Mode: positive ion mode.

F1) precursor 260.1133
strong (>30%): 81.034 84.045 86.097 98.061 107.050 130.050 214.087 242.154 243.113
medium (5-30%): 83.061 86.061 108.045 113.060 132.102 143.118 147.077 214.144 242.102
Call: Ion formula C11H18NO6+; adduct and structure open. Likely class: Carboxylic acids and derivatives. Observed at 3.2 min.
Fragment ions: 81.034 = C5H5O+ loss of C6H13NO5; 84.045 = C4H6NO+ loss of C7H12O5; 86.061 = C4H8NO+ loss of C7H10O5; 86.097 = C5H12N+ loss of C6H6O6; 98.061 = C5H8NO+ loss of C6H10O5; 107.050 = C7H7O+ loss of C4H11NO5; 108.045 = C6H6NO+ loss of C5H12O5; 113.060 = C6H9O2+ loss of C5H9NO4; 130.050 = C5H8NO3+ loss of C6H10O3; 132.102 = C6H14NO2+ loss of C5H4O4

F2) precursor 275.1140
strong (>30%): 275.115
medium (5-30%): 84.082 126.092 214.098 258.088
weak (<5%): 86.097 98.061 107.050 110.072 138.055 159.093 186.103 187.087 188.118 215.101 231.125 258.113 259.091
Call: Best ion formula, uncertain: C13H15N4O3+. Observed at 3.2 min.
Fragment ions: 84.082 = C5H10N+ loss of C8H5N3O3; 98.061 = C5H8NO+ loss of C8H7N3O2; 107.050 = C7H7O+ loss of C6H8N4O2; 110.072 = C5H8N3+ loss of C8H7NO3; 126.092 = C7H12NO+ loss of C6H3N3O2; 138.055 = C7H8NO2+ loss of C6H7N3O; 159.093 = C10H11N2+ loss of C3H4N2O3; 186.103 = C11H12N3+ loss of C2H3NO3; 187.087 = C11H11N2O+ loss of C2H4N2O2; 188.118 = C11H14N3+ loss of C2HNO3; 214.098 = C12H12N3O+ loss of CH3NO2; 231.125 = C12H15N4O+ loss of CO2; 258.088 = C13H12N3O3+ loss of NH3; 275.115 = precursor

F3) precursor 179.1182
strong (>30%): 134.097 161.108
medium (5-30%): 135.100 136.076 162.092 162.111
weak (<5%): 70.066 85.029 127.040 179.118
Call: Ion formula C10H15N2O+; adduct and structure open. Observed at 3.2 min.
Fragment ions: 134.097 = C9H12N+ loss of CH3NO; 136.076 = C8H10NO+ loss of C2H5N; 161.108 = C10H13N2+ loss of H2O; 162.092 = C10H12NO+ loss of NH3; 179.118 = precursor

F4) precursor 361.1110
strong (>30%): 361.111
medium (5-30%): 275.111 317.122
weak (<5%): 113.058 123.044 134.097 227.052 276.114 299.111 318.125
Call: Ion C13H22NaO10+, likely [M+Na]+ of C13H22O10; structure open. Observed at 3.1 min.
Fragment ions: 275.111 = C10H20NaO7+ loss of C3H2O3; 299.111 = C12H20NaO7+ loss of CH2O3; 317.122 = C12H22NaO8+ loss of CO2; 361.111 = precursor

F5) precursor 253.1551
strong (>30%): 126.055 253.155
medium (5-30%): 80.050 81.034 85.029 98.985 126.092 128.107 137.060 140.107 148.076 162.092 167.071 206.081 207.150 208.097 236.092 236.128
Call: Best ion formula, uncertain: C13H21N2O3+. Observed at 3.2 min.
Fragment ions: 80.050 = C5H6N+ loss of C8H15NO3; 81.034 = C5H5O+ loss of C8H16N2O2; 85.029 = C4H5O2+ loss of C9H16N2O; 126.055 = C6H8NO2+ loss of C7H13NO; 126.092 = C7H12NO+ loss of C6H9NO2; 128.107 = C7H14NO+ loss of C6H7NO2; 137.060 = C8H9O2+ loss of C5H12N2O; 140.107 = C8H14NO+ loss of C5H7NO2; 148.076 = C9H10NO+ loss of C4H11NO2; 162.092 = C10H12NO+ loss of C3H9NO2; 167.071 = C9H11O3+ loss of C4H10N2; 207.150 = C12H19N2O+ loss of CH2O2; 208.097 = C11H14NO3+ loss of C2H7N; 253.155 = precursor

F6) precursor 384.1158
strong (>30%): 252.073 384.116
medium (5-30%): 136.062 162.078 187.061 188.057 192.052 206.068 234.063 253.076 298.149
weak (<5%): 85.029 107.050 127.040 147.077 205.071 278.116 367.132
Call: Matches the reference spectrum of S-N6-succinyladenosine. Formula C14H17N5O8, ion [M+H]+, structure O=C(O)CC(Nc1ncnc2c1ncn2C1OC(CO)C(O)C1O)C(=O)O. Class: Nucleosides, nucleotides, and analogues > Purine nucleosides. Observed at 3.0 min.
Fragment ions: 85.029 = C4H5O2+; 136.062 = C5H6N5+ protonated adenine; 384.116 = precursor

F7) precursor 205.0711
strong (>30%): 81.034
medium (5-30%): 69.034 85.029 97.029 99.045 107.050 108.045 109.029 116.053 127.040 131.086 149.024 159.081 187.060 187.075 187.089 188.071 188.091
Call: Ion formula C8H13O6+; adduct and structure open. Observed at 3.1 min.
Structure candidates for C8H12O6 [M+H]+, most likely first: CC(=O)OC1C2OCC(O2)C(O)C1O, p=0.08; CC(=O)OC1C(O)C2COC(O2)C1O, p=0.08; other, p=0.84
Fragment ions: 69.034 = C4H5O+ loss of C4H8O5; 81.034 = C5H5O+ loss of C3H8O5; 85.029 = C4H5O2+ loss of C4H8O4; 97.029 = C5H5O2+ loss of C3H8O4; 99.045 = C5H7O2+ loss of C3H6O4; 107.050 = C7H7O+ loss of CH6O5; 109.029 = C6H5O2+ loss of C2H8O4; 127.040 = C6H7O3+ loss of C2H6O3; 187.060 = C8H11O5+ loss of H2O

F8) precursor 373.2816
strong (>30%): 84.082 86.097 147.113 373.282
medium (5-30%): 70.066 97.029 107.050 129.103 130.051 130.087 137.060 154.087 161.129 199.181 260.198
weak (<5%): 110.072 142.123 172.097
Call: [M+H]+ of C18H36N4O4. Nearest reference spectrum isoleucylisoleucyllysine, CCC(C)C(N)C(=O)NC(C(=O)NC(CCCCN)C(=O)O)C(C)CC; the fit is partial, so an isomer is as likely. Class: Organic Polymers / Polypeptides. Observed at 3.0 min.
Fragment ions: 70.066 = C4H8N+; 84.082 = C5H10N+; 86.097 = C5H12N+; 97.029 = C5H5O2+; 110.072 = C5H8N3+; 129.103 = C6H13N2O+; 130.051 = C5H8NO3+; 130.087 = C6H12NO2+; 147.113 = C6H15N2O2+; 199.181 = C11H23N2O+ loss of C7H14N2O3; 260.198 = C12H26N3O3+ loss of C6H11NO; 373.282 = precursor

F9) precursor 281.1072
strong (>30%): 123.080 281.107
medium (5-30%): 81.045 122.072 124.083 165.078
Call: Ion C12H17N4O2S+, likely [M+H]+ of C12H16N4O2S; structure open. Observed at 3.0 min.
Structure candidates for C12H16N4O2S [M+H]+, most likely first: Cc1ncc(Cn2c(C)c(CCO)sc2=O)c(N)n1, p=0.62; other, p=0.38
Fragment ions: 81.045 = C4H5N2+; 122.072 = C6H8N3+ loss of C6H9NO2S; 123.080 = C6H9N3+•; 165.078 = C7H9N4O+ loss of C5H8OS; 281.107 = precursor

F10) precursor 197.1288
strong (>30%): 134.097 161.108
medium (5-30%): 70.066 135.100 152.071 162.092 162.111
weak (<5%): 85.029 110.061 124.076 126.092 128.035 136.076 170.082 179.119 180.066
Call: Ion formula C10H17N2O2+; adduct and structure open. Observed at 3.1 min.
Fragment ions: 70.066 = C4H8N+ loss of C6H9NO2; 85.029 = C4H5O2+ loss of C6H12N2; 124.076 = C7H10NO+ loss of C3H7NO; 134.097 = C9H12N+ loss of CH5NO2; 152.071 = C8H10NO2+ loss of C2H7N; 161.108 = C10H13N2+ loss of 2 H2O; 162.092 = C10H12NO+ loss of H2O + NH3; 179.119 = C10H15N2O+ loss of H2O

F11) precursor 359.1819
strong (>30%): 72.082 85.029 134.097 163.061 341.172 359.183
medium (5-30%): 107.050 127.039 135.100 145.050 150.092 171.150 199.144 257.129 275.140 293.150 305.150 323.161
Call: Best ion formula, uncertain: C16H27N2O7+. This ion alone may not settle the call. Observed at 3.0 min.
Fragment ions: 72.082 = C4H10N+; 85.029 = C4H5O2+; 107.050 = C7H7O+; 127.039 = C6H7O3+; 134.097 = C9H12N+; 145.050 = C6H9O4+; 150.092 = C9H12NO+; 163.061 = C6H11O5+ loss of C10H16N2O2; 171.150 = C9H19N2O+ loss of C7H8O6; 199.144 = C10H19N2O2+ loss of C6H8O5; 257.129 = C15H17N2O2+ loss of CH10O5; 275.140 = C15H19N2O3+ loss of CH8O4; 293.150 = C15H21N2O4+ loss of CH6O3; 305.150 = C16H21N2O4+ loss of 3 H2O; 323.161 = C16H23N2O5+ loss of 2 H2O; 341.172 = C16H25N2O6+ loss of H2O; 359.183 = precursor

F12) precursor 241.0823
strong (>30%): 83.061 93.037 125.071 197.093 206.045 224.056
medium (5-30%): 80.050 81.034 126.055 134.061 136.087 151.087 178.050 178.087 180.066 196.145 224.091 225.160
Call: Ion formula C10H13N2O5+; adduct and structure open. Observed at 3.1 min.
Fragment ions: 80.050 = C5H6N+ loss of C5H7NO5; 81.034 = C5H5O+ loss of C5H8N2O4; 83.061 = C4H7N2+ loss of C6H6O5; 125.071 = C6H9N2O+ loss of C4H4O4; 126.055 = C6H8NO2+ loss of C4H5NO3; 134.061 = C8H8NO+ loss of C2H5NO4; 151.087 = C8H11N2O+ loss of C2H2O4; 178.050 = C9H8NO3+ loss of CH5NO2; 180.066 = C9H10NO3+ loss of CH3NO2; 197.093 = C9H13N2O3+ loss of CO2; 206.045 = C10H8NO4+ loss of H2O + NH3; 224.056 = C10H10NO5+ loss of NH3

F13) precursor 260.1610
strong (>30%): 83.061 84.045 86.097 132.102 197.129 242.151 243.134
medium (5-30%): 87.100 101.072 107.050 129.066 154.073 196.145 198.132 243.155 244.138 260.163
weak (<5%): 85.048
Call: Ion C11H22N3O4+, likely [M+H]+ of C11H21N3O4; structure open. Likely class: Carboxylic acids and derivatives. Observed at 3.0 min.
Structure candidates for C11H21N3O4 [M+H]+, most likely first: Gln-Ile, CCC(C)C(NC(=O)C(N)CCC(N)=O)C(=O)O, p=0.10; Gln-Leu, CC(C)CC(NC(=O)C(N)CCC(N)=O)C(=O)O, p=0.06; other, p=0.84
Fragment ions: 83.061 = C4H7N2+ loss of C7H15NO4; 84.045 = C4H6NO+ loss of C7H16N2O3; 86.097 = C5H12N+ loss of C6H10N2O4; 101.072 = C4H9N2O+ loss of C7H13NO3; 107.050 = C7H7O+ loss of C4H15N3O3; 129.066 = C5H9N2O2+ loss of C6H13NO2; 132.102 = C6H14NO2+ loss of C5H8N2O2; 196.145 = C10H18N3O+ loss of CH2O2 + H2O; 197.129 = C10H17N2O2+ loss of CH5NO2; 242.151 = C11H20N3O3+ loss of H2O; 243.134 = C11H19N2O4+ loss of NH3; 260.163 = precursor

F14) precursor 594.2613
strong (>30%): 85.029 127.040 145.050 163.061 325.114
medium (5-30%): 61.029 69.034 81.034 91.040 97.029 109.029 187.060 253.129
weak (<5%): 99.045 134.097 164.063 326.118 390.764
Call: Ion C22H44NO17+, likely [M+NH4]+ of C22H40O17; structure open. Observed at 3.2 min.
Fragment ions: 61.029 = C2H5O2+; 69.034 = C4H5O+; 81.034 = C5H5O+; 85.029 = C4H5O2+; 91.040 = C3H7O3+; 97.029 = C5H5O2+; 99.045 = C5H7O2+; 109.029 = C6H5O2+; 127.040 = C6H7O3+; 145.050 = C6H9O4+; 163.061 = C6H11O5+; 187.060 = C8H11O5+; 253.129 = C10H21O7+; 325.114 = C12H21O10+

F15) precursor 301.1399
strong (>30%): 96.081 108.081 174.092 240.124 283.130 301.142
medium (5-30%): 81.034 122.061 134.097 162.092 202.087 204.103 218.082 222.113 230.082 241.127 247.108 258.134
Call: Ion C13H21N2O6+, likely [M+H]+ of C13H20N2O6; structure open. Observed at 3.1 min.
Fragment ions: 81.034 = C5H5O+; 96.081 = C6H10N+; 108.081 = C7H10N+ loss of C6H11NO6; 122.061 = C7H8NO+ loss of C6H13NO5; 134.097 = C9H12N+ loss of C4H9NO6; 162.092 = C10H12NO+ loss of C3H9NO5; 174.092 = C11H12NO+ loss of C2H9NO5; 202.087 = C12H12NO2+ loss of CH9NO4; 204.103 = C12H14NO2+ loss of CH7NO4; 218.082 = C12H12NO3+ loss of CH9NO3; 222.113 = C12H16NO3+ loss of CH5NO3; 230.082 = C13H12NO3+ loss of H9NO3; 240.124 = C12H18NO4+ loss of CH3NO2; 258.134 = C12H20NO5+ loss of HNCO; 283.130 = C13H19N2O5+ loss of H2O; 301.142 = precursor

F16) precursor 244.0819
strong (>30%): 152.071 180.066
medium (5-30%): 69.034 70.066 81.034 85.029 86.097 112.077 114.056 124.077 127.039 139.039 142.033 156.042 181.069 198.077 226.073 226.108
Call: Ion C10H14NO6+, likely [M+H]+ of C10H13NO6; structure open. Likely class: Carboxylic acids and derivatives. Observed at 3.2 min.
Fragment ions: 69.034 = C4H5O+ loss of C6H9NO5; 70.066 = C4H8N+ loss of C6H6O6; 81.034 = C5H5O+ loss of C5H9NO5; 85.029 = C4H5O2+ loss of C6H9NO4; 112.077 = C6H10NO+ loss of C4H4O5; 114.056 = C5H8NO2+ loss of C5H6O4; 124.077 = C7H10NO+ loss of C3H4O5; 127.039 = C6H7O3+ loss of C4H7NO3; 139.039 = C7H7O3+ loss of C3H7NO3; 152.071 = C8H10NO2+ loss of C2H4O4; 156.042 = C7H8O4+•; 180.066 = C9H10NO3+ loss of CH2O2 + H2O; 198.077 = C9H12NO4+ loss of CH2O2; 226.073 = C10H12NO5+ loss of H2O

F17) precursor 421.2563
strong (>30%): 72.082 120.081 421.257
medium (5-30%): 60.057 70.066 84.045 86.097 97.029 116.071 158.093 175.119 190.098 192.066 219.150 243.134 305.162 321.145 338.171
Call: Ion C20H33N6O4+, likely [M+H]+ of C20H32N6O4; structure open. Likely class: Polypeptides. Observed at 3.1 min.
Structure candidates for C20H32N6O4 [M+H]+, most likely first: Val-Phe-Arg, CC(C)C(N)C(=O)NC(Cc1ccccc1)C(=O)NC(CCCN=C(N)N)C(=O)O, p=0.43; phenylalanylvalylarginine, CC(C)C(NC(=O)C(N)Cc1ccccc1)C(=O)NC(CCCN=C(N)N)C(=O)O, p=0.03; other, p=0.54
Fragment ions: 70.066 = C4H8N+; 72.082 = C4H10N+; 84.045 = C4H6NO+; 86.097 = C5H12N+; 97.029 = C5H5O2+; 116.071 = C5H10NO2+; 120.081 = C8H10N+; 158.093 = C6H12N3O2+; 175.119 = C6H15N4O2+; 190.098 = C10H12N3O+; 192.066 = C10H10NO3+; 219.150 = C13H19N2O+; 243.134 = C9H17N5O3+•; 305.162 = C15H21N4O3+ loss of C5H12N2O; 321.145 = C14H19N5O4+•; 338.171 = C14H22N6O4+•; 421.257 = precursor

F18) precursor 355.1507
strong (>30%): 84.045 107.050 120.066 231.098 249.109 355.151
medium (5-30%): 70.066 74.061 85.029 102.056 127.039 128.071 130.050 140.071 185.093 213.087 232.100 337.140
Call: Ion C16H23N2O7+, likely [M+H]+ of C16H22N2O7; structure open. Observed at 3.0 min.
Fragment ions: 70.066 = C4H8N+; 74.061 = C3H8NO+; 84.045 = C4H6NO+; 85.029 = C4H5O2+; 102.056 = C4H8NO2+; 107.050 = C7H7O+; 120.066 = C4H10NO3+; 127.039 = C6H7O3+; 128.071 = C6H10NO2+; 130.050 = C5H8NO3+; 140.071 = C7H10NO2+; 185.093 = C8H13N2O3+ loss of C8H10O4; 213.087 = C9H13N2O4+ loss of C7H10O3; 231.098 = C9H15N2O5+ loss of C7H8O2; 249.109 = C9H17N2O6+ loss of C7H6O; 337.140 = C16H21N2O6+ loss of H2O; 355.151 = precursor

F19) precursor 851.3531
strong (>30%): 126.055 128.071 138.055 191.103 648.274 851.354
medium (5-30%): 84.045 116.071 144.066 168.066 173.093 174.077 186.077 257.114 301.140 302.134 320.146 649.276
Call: Ion C34H55N6O19+, likely [M+H]+ of C34H54N6O19; structure open. Likely class: Carboxylic acids and derivatives. Observed at 3.0 min.
Structure candidates for C34H54N6O19 [M+H]+, most likely first: (NAG)(anNAM)-Aem, CC(=O)NC1C(OC2C3COC(O3)C(NC(C)=O)C2OC(C)C(=O)NC(C)C(=O)NC(CCC(=O)NC(CCCC(N)C(=O)O)C(=O)O)C(=O)O)OC(CO)C(O)C1O, p=0.06; CC(=O)NC1C(OC2C3COC(O3)C(NC(C)=O)C2OC(C)C(=O)NC(C)C(=O)NC(CCC(=O)O)C(=O)NC(CCCC(N)C(=O)O)C(=O)O)OC(CO)C(O)C1O, p=0.05; other, p=0.89
Fragment ions: 84.045 = C4H6NO+; 116.071 = C5H10NO2+; 126.055 = C6H8NO2+; 128.071 = C6H10NO2+; 138.055 = C7H8NO2+; 144.066 = C6H10NO3+; 168.066 = C8H10NO3+; 173.093 = C7H13N2O3+; 174.077 = C7H12NO4+; 186.077 = C8H12NO4+; 191.103 = C7H15N2O4+; 257.114 = C11H17N2O5+; 301.140 = C13H21N2O6+; 320.146 = C12H22N3O7+; 851.354 = precursor

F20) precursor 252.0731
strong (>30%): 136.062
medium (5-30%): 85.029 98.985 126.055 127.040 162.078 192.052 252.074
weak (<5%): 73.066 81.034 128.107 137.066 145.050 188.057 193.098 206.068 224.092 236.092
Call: Ion C9H10N5O4+, likely [M+H]+ of C9H9N5O4; structure open. Observed at 3.1 min.
Structure candidates for C9H9N5O4 [M+H]+, most likely first: 2-(6-aminopurin-9-yl)butanedioic acid, Nc1ncnc2c1ncn2C(CC(=O)O)C(=O)O, p=0.43; 2-(9H-purin-6-ylamino)butanedioic acid, O=C(O)CC(Nc1ncnc2[nH]cnc12)C(=O)O, p=0.33; other, p=0.24
Fragment ions: 85.029 = C4H5O2+ loss of C5H5N5O2; 126.055 = C6H8NO2+ loss of C3H2N4O2; 127.040 = C6H7O3+ loss of C3H3N5O; 136.062 = C5H6N5+ loss of C4H4O4; 162.078 = C7H8N5+ loss of C2H2O4; 188.057 = C8H6N5O+ loss of CH2O2 + H2O; 192.052 = C7H6N5O2+ loss of C2H4O2; 252.074 = precursor

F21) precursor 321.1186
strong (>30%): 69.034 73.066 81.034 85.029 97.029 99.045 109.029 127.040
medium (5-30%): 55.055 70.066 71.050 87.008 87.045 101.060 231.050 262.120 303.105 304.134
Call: Ion formula C13H21O9+; adduct and structure open. Observed at 3.1 min.
Fragment ions: 55.055 = C4H7+; 69.034 = C4H5O+; 71.050 = C4H7O+; 73.066 = C4H9O+; 81.034 = C5H5O+; 85.029 = C4H5O2+; 87.008 = C3H3O3+; 87.045 = C4H7O2+; 97.029 = C5H5O2+; 99.045 = C5H7O2+; 101.060 = C5H9O2+; 109.029 = C6H5O2+; 127.040 = C6H7O3+ loss of C7H14O6; 231.050 = C9H11O7+ loss of C4H10O2

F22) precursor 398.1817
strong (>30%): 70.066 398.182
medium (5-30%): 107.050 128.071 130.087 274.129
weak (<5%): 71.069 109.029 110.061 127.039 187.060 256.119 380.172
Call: Level 4: C19H28NO8+. Observed at 3.1 min.
Fragment ions: 70.066 = C4H8N+; 107.050 = C7H7O+; 128.071 = C6H10NO2+; 130.087 = C6H12NO2+; 274.129 = C12H20NO6+ loss of C7H8O2; 398.182 = precursor

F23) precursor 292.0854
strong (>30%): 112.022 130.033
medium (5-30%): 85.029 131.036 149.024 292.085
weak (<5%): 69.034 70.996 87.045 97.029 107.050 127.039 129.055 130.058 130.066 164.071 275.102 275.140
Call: Ion C11H18NO6S+, likely [M+H]+ of C11H17NO6S; structure open. Observed at 3.2 min.
Structure candidates for C11H17NO6S [M+H]+, most likely first: Cc1nc(COC2OC(CO)C(O)C(O)C2O)cs1 (in silico), p=0.14; other, p=0.86
Fragment ions: 69.034 = C4H5O+; 70.996 = C3H3S+; 85.029 = C4H5O2+; 97.029 = C5H5O2+ loss of C6H13NO4S; 112.022 = C5H6NS+ loss of C6H12O6; 130.033 = C5H8NOS+ loss of C6H10O5; 149.024 = C8H5O3+ loss of C3H13NO3S; 292.085 = precursor

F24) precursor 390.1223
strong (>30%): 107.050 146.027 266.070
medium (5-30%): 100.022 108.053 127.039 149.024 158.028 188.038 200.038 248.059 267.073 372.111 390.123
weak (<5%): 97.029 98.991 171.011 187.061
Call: Ion formula C16H24NO8S+; adduct and structure open. Observed at 3.1 min.
Fragment ions: 97.029 = C5H5O2+; 98.991 = C4H3OS+; 100.022 = C4H6NS+; 107.050 = C7H7O+; 127.039 = C6H7O3+; 146.027 = C5H8NO2S+; 149.024 = C8H5O3+; 158.028 = C6H8NO2S+; 171.011 = C7H7O3S+; 187.061 = C8H11O5+; 188.038 = C7H10NO3S+; 200.038 = C8H10NO3S+ loss of C8H14O5; 248.059 = C9H14NO5S+ loss of C7H10O3; 266.070 = C9H16NO6S+ loss of C7H8O2; 390.123 = precursor

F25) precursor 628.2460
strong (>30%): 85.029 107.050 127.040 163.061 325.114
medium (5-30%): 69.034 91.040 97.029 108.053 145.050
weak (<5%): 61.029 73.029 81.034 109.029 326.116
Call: Ion formula C25H42NO17+; adduct and structure open. Likely class: Organooxygen compounds. Observed at 3.2 min.
Fragment ions: 61.029 = C2H5O2+; 69.034 = C4H5O+; 73.029 = C3H5O2+; 85.029 = C4H5O2+; 91.040 = C3H7O3+; 97.029 = C5H5O2+; 107.050 = C7H7O+; 109.029 = C6H5O2+; 127.040 = C6H7O3+; 145.050 = C6H9O4+; 163.061 = C6H11O5+; 325.114 = C12H21O10+

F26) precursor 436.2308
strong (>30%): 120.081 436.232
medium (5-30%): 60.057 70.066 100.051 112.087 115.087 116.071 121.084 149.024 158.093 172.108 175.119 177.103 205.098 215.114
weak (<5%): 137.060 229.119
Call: Ion C19H30N7O5+, likely [M+H]+ of C19H29N7O5; structure open. Observed at 3.1 min.
Structure candidates for C19H29N7O5 [M+H]+, most likely first: N=C(N)NCCCC(NC(=O)CNC(=O)C(Cc1ccccc1)NC(=O)CN)C(=O)O (in silico), p=0.12; other, p=0.88
Fragment ions: 70.066 = C4H8N+; 100.051 = C3H6N3O+; 112.087 = C5H10N3+; 115.087 = C5H11N2O+; 116.071 = C5H10NO2+; 120.081 = C8H10N+; 137.060 = C8H9O2+; 149.024 = C8H5O3+; 158.093 = C6H12N3O2+; 172.108 = C7H14N3O2+; 175.119 = C6H15N4O2+; 177.103 = C10H13N2O+; 205.098 = C11H13N2O2+; 215.114 = C8H15N4O3+; 229.119 = C10H17N2O4+; 436.232 = precursor

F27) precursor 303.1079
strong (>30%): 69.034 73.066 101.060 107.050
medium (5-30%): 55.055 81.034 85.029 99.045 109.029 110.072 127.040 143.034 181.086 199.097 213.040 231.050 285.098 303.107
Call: Ion formula C13H19O8+; adduct and structure open. Observed at 3.2 min.
Fragment ions: 55.055 = C4H7+; 69.034 = C4H5O+; 73.066 = C4H9O+; 81.034 = C5H5O+; 85.029 = C4H5O2+; 99.045 = C5H7O2+; 101.060 = C5H9O2+; 107.050 = C7H7O+ loss of C6H12O7; 109.029 = C6H5O2+ loss of C7H14O6; 127.040 = C6H7O3+ loss of C7H12O5; 143.034 = C6H7O4+ loss of C7H12O4; 199.097 = C10H15O4+ loss of C3H4O4; 213.040 = C9H9O6+ loss of C4H10O2; 231.050 = C9H11O7+ loss of C4H8O; 285.098 = C13H17O7+ loss of H2O; 303.107 = precursor

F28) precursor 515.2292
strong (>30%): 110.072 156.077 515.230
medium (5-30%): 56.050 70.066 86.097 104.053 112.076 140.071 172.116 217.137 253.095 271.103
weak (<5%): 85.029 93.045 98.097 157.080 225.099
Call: Ion formula C21H35N6O7S+; adduct and structure open. Likely class: Polypeptides. Observed at 3.1 min.
Fragment ions: 56.050 = C3H6N+; 70.066 = C4H8N+; 86.097 = C5H12N+; 98.097 = C6H12N+; 104.053 = C4H10NS+; 110.072 = C5H8N3+; 140.071 = C7H10NO2+; 156.077 = C6H10N3O2+; 172.116 = C9H18NS+; 217.137 = C10H21N2OS+; 253.095 = C10H13N4O4+; 271.103 = C14H15N4S+; 515.230 = precursor

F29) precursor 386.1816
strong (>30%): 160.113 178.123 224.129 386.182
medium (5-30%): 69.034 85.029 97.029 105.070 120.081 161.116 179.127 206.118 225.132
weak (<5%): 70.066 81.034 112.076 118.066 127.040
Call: Ion C18H28NO8+, likely [M+H]+ of C18H27NO8; structure open. Likely class: Carboxylic acids and derivatives. Observed at 3.2 min.
Structure candidates for C18H27NO8 [M+H]+, most likely first: CC(CNC(Cc1ccccc1)C(=O)O)OC1OC(CO)C(O)C(O)C1O (in silico), p=0.21; other, p=0.79
Fragment ions: 69.034 = C4H5O+; 70.066 = C4H8N+; 85.029 = C4H5O2+; 97.029 = C5H5O2+; 105.070 = C8H9+; 112.076 = C6H10NO+; 120.081 = C8H10N+; 160.113 = C11H14N+; 178.123 = C11H16NO+; 206.118 = C12H16NO2+ loss of C6H12O6; 224.129 = C12H18NO3+ loss of C6H10O5; 386.182 = precursor

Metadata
Species: Cyrtopodium glutiniferum
MS platform: Q Exactive Plus
Preparation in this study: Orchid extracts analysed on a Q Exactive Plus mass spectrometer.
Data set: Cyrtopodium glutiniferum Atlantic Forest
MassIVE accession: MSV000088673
